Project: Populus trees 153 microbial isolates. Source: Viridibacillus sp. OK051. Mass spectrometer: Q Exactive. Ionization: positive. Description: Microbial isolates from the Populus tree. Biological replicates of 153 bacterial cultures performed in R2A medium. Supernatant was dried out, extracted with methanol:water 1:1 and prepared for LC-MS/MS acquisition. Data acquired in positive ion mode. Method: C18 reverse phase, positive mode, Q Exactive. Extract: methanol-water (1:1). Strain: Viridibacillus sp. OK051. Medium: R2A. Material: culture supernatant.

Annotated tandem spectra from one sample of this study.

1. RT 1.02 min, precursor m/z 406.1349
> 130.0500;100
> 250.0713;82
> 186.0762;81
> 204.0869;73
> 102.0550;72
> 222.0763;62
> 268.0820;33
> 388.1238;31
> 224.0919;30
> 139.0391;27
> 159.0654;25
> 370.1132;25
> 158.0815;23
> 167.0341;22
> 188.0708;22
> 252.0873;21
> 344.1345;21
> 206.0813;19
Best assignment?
Composition C16H24NO11+; not identified further. Class: Carboxylic acids and derivatives. (p = 0.97).
Peak assignments: 388.1238 C16H22NO10+; 370.1132 C16H20NO9+; 344.1345 C15H22NO8+; 268.0820 C12H14NO6+; 252.0873 C12H14NO5+; 224.0919 C11H14NO4+; 222.0763 C11H12NO4+; 206.0813 C11H12NO3+; 204.0869 C8H14NO5+; 188.0708 C11H10NO2+; 186.0762 C8H12NO4+; 167.0341 C8H7O4+; 159.0654 C7H11O4+; 158.0815 C7H12NO3+; 139.0391 C7H7O3+; 130.0500 C5H8NO3+; 102.0550 C4H8NO2+

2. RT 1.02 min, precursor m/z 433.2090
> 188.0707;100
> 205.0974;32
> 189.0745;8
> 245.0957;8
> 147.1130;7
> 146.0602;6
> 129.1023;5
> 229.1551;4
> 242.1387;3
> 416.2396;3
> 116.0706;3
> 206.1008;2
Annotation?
Ion C21H29N4O6+, likely [M+H]+ of C21H28N4O6; structure open. (p = 0.94).
Peak assignments: 245.0957 C18H13O+; 229.1551 C11H21N2O3+; 205.0974 C11H13N2O2+; 188.0707 C11H10NO2+; 147.1130 C6H15N2O2+; 146.0602 C9H8NO+; 129.1023 C6H13N2O+

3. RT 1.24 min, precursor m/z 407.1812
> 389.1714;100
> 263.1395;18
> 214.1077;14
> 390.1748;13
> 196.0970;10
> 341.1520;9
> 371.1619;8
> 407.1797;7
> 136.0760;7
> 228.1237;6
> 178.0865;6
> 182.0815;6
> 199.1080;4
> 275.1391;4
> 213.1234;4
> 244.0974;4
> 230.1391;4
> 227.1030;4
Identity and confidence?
Ion C20H27N2O7+, likely [M+H]+ of C20H26N2O7; structure open. (p = 0.71).
Peak assignments: 407.1797 C20H27N2O7+ (precursor); 389.1714 C20H25N2O6+; 371.1619 C20H23N2O5+; 275.1391 C15H19N2O3+; 263.1395 C14H19N2O3+; 244.0974 C14H14NO3+; 230.1391 C11H20NO4+; 228.1237 C11H18NO4+; 214.1077 C10H16NO4+; 213.1234 C10H17N2O3+; 199.1080 C9H15N2O3+; 196.0970 C10H14NO3+; 182.0815 C9H12NO3+; 178.0865 C10H12NO2+; 136.0760 C8H10NO+

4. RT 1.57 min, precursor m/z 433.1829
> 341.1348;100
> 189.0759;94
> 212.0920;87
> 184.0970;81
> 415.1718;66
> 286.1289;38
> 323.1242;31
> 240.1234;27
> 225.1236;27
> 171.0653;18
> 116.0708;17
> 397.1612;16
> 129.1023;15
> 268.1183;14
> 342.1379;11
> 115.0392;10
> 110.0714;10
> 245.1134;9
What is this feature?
Ion C18H29N2O10+, likely [M+H]+ of C18H28N2O10; structure open. Class: Carboxylic acids and derivatives. (p = 1.00).
Peak assignments: 415.1718 C18H27N2O9+; 397.1612 C18H25N2O8+; 341.1348 C15H21N2O7+; 323.1242 C15H19N2O6+; 286.1289 C13H20NO6+; 268.1183 C13H18NO5+; 245.1134 C10H17N2O5+; 240.1234 C12H18NO4+; 225.1236 C11H17N2O3+; 212.0920 C10H14NO4+; 189.0759 C8H13O5+; 184.0970 C9H14NO3+; 171.0653 C8H11O4+; 129.1023 C6H13N2O+; 116.0708 C5H10NO2+; 115.0392 C5H7O3+

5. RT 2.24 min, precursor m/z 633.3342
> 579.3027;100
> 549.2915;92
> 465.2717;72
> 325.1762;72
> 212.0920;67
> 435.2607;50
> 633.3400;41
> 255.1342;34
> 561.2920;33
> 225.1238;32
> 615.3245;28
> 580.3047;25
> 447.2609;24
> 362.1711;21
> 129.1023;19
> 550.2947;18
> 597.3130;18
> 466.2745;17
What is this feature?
Formula only (level 4): C27H43F3N8O6, [M+H]+.
Peak assignments: 633.3400 C27H44F3N8O6+ (precursor); 615.3245 C27H42F3N8O5+; 597.3130 C27H40F3N8O4+; 579.3027 C27H38F3N8O3+; 255.1342 C12H19N2O4+; 212.0920 C10H14NO4+; 129.1023 C6H13N2O+
